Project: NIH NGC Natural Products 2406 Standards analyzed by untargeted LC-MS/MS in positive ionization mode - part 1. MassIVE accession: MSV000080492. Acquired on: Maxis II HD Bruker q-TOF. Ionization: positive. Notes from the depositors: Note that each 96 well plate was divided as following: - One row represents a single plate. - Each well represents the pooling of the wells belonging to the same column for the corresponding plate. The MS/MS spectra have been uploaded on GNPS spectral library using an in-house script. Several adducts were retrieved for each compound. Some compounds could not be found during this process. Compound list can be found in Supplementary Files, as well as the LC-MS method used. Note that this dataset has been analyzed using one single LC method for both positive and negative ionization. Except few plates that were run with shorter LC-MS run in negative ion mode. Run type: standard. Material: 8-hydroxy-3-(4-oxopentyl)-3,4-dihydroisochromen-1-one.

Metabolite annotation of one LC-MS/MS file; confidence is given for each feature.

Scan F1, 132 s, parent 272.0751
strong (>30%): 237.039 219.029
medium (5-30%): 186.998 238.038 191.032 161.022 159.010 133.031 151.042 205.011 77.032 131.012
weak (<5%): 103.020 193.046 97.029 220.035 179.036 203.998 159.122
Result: [M+NH4]+ of C11H10O7: COc1c(C)c(O)c(C(=O)O)c2c1C(=O)OC2O.
Peak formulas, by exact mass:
  97.029 C5H5O2+
  161.022 C9H5O3+
  191.032 C10H7O4+
  219.029 C11H7O5+
  237.039 C11H9O6+
Ranked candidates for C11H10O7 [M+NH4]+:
  COc1c(C)c(O)c(C(=O)O)c2c1C(=O)OC2O, p=1.00
  something else, p=0.00

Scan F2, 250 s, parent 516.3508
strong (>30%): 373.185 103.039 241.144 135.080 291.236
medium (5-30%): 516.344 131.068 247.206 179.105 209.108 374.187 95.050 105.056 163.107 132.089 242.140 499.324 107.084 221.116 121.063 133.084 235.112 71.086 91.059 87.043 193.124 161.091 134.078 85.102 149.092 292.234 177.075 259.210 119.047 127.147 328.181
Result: The ion is C27H50NO8+.
Peak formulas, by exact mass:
  71.086 C5H11+
  85.102 C6H13+
  87.043 C4H7O2+
  95.050 C6H7O+
  103.039 C4H7O3+
  107.084 C8H11+
  121.063 C8H9O+
  127.147 C9H19+
  131.068 C6H11O3+
  135.080 C9H11O+
  177.075 C7H13O5+
  179.105 C11H15O2+
  221.116 C13H17O3+
  235.112 C17H15O+
  241.144 C13H21O4+
  242.140 C12H20NO4+
  247.206 C17H27O+
  373.185 C18H29O8+
  499.324 C27H47O8+

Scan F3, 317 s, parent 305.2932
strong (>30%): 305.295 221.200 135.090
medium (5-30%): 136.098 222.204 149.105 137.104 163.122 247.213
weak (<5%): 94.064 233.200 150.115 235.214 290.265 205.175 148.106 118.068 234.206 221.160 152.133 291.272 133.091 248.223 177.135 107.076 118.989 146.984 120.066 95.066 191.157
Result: The ion is C20H37N2+.
Peak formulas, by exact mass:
  94.064 C6H8N+
  135.090 C8H11N2+
  149.105 C9H13N2+
  163.122 C10H15N2+
  221.200 C14H25N2+
  233.200 C15H25N2+
  235.214 C15H27N2+
  305.295 C20H37N2+ (precursor)

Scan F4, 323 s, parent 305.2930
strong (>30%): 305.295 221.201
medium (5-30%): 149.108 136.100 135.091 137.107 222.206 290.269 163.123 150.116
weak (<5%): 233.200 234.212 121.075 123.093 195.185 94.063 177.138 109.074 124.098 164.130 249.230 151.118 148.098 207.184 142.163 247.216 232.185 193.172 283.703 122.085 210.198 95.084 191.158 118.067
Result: The ion is C20H37N2+.
Peak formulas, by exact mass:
  94.063 C6H8N+
  109.074 C6H9N2+
  121.075 C7H9N2+
  123.093 C7H11N2+
  135.091 C8H11N2+
  137.107 C8H13N2+
  149.108 C9H13N2+
  163.123 C10H15N2+
  177.138 C11H17N2+
  195.185 C12H23N2+
  221.201 C14H25N2+
  233.200 C15H25N2+
  249.230 C16H29N2+
  305.295 C20H37N2+ (precursor)
